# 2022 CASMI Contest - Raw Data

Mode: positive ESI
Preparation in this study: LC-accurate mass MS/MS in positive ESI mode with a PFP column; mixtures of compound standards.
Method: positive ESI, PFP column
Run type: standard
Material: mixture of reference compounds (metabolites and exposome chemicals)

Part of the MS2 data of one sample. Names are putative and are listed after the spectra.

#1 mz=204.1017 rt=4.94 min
70.065[4],
91.054[6] <C7H7+>,
103.054[6] <C8H7+>,
105.070[7] <C8H9+ loss of C4H5NO2>,
115.054[5] <C9H7+ loss of C3H7NO2>,
116.062[4],
117.057[6],
117.070[4] <C9H9+ loss of C3H5NO2>,
118.065[10] <C8H8N+ loss of C4H6O2>,
121.088[2],
130.065[8] <C9H8N+ loss of C3H6O2>,
131.049[2],
131.073[8],
132.057[2],
132.081[18] <C9H10N+ loss of C3H4O2>,
133.088[23],
134.096[2],
144.081[27] <C10H10N+ loss of C2H4O2>,
145.088[20] <C10H11N+•>,
146.096[8] <C10H12N+ loss of C2H2O2>,
148.112[81] <C10H14N+ loss of C2O2>,
158.096[8] <C11H12N+ loss of CH2O2>,
159.104[6],
160.076[8] <C10H10NO+ loss of C2H4O>,
160.112[13] <C11H14N+ loss of CO2>,
161.083[100] <C10H11NO+•>,
162.091[2],
176.107[14] <C11H14NO+ loss of CO>,
188.070[8] <C11H10NO2+ loss of CH4>,
189.078[41] <C11H11NO2+•>,
204.102[92] <C12H14NO2+ precursor>
#2 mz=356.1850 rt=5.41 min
79.054[2] <C6H7+>,
105.070[4] <C8H9+>,
131.073[3],
133.065[2] <C9H9O+>,
134.072[2],
135.044[3] <C8H7O2+>,
148.075[13] <C9H10NO+>,
150.067[13] <C9H10O2+•>,
151.075[2] <C9H11O2+>,
159.068[3],
160.075[2] <C10H10NO+>,
163.062[3],
165.091[11] <C10H13O2+>,
174.054[2],
176.070[25] <C10H10NO2+>,
177.078[27] <C10H11NO2+•>,
190.086[4] <C11H12NO2+>,
192.101[100] <C11H14NO2+>
#3 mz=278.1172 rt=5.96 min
91.054[8] <C7H7+>,
93.057[16] <C6H7N+•>,
106.065[4],
108.081[57] <C7H10N+>,
115.054[55] <C9H7+>,
130.041[2],
145.064[2],
161.059[7] <C10H9O2+>,
171.044[100] <C11H7O2+>
#4 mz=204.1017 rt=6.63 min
98.972[3],
131.072[3],
132.080[5] <C9H10N+ loss of C3H4O2>,
133.088[5],
144.081[7] <C10H10N+ loss of C2H4O2>,
145.089[12] <C10H11N+•>,
148.112[38] <C10H14N+ loss of C2O2>,
160.111[5] <C11H14N+ loss of CO2>,
161.083[53] <C10H11NO+•>,
189.078[41] <C11H11NO2+•>,
204.102[100] <C12H14NO2+ precursor>
#5 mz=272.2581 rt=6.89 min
57.070[12] <C4H9+>,
58.065[2],
70.065[4] <C4H8N+>,
71.085[4] <C5H11+>,
86.060[32] <C4H8NO+>,
92.884[2],
100.076[46] <C5H10NO+>,
104.070[3],
118.086[4] <C5H12NO2+>,
217.179[7],
254.217[3],
254.226[2],
254.247[100] <C16H32NO+ loss of H2O>,
272.258[12] <C16H34NO2+ precursor>
#6 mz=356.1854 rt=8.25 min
56.999[3],
110.066[2],
140.107[5] <C8H14NO+>,
165.091[20] <C10H13O2+>,
189.898[2],
192.101[100] <C11H14NO2+>,
219.869[14],
309.899[3],
356.185[6] <C21H26NO4+ precursor>

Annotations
1 (204.1017): Best structure, with high confidence: 7-(Dimethylamino)-4-methylcoumarin, Cc1cc(=O)oc2cc(N(C)C)ccc12 (C12H13NO2, [M+H]+).
Chance of each structure for C12H13NO2 [M+H]+: 7-(Dimethylamino)-4-methylcoumarin, Cc1cc(=O)oc2cc(N(C)C)ccc12, p=0.96; other, p=0.04
2 (356.1850): [M+H]+ of Tetrahydropalmatine (C21H25NO4); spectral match. COc1cc2c(cc1OC)C1Cc3ccc(OC)c(OC)c3CN1CC2
3 (278.1172): Ion C18H16NO2+, likely [M+H]+ of C18H15NO2; structure open. Class: Naphthalenes.
Chance of each structure for C18H15NO2 [M+H]+: 3-hydroxy-N-(2-methylphenyl)naphthalene-2-carboxamide, Cc1ccccc1NC(=O)c1cc2ccccc2cc1O, p=0.28; 3-hydroxy-N-(4-methylphenyl)naphthalene-2-carboxamide, Cc1ccc(NC(=O)c2cc3ccccc3cc2O)cc1, p=0.03; other, p=0.69
4 (204.1017): Ion C12H14NO2+, likely [M+H]+ of C12H13NO2; structure open. Class: Coumarins and derivatives.
Chance of each structure for C12H13NO2 [M+H]+: 7-(Dimethylamino)-4-methylcoumarin, Cc1cc(=O)oc2cc(N(C)C)ccc12, p=0.19; other, p=0.81
5 (272.2581): Composition C16H34NO2+; not identified further.
6 (356.1854): Composition C21H26NO4+; not identified further. Class: Protoberberine alkaloids and derivatives.
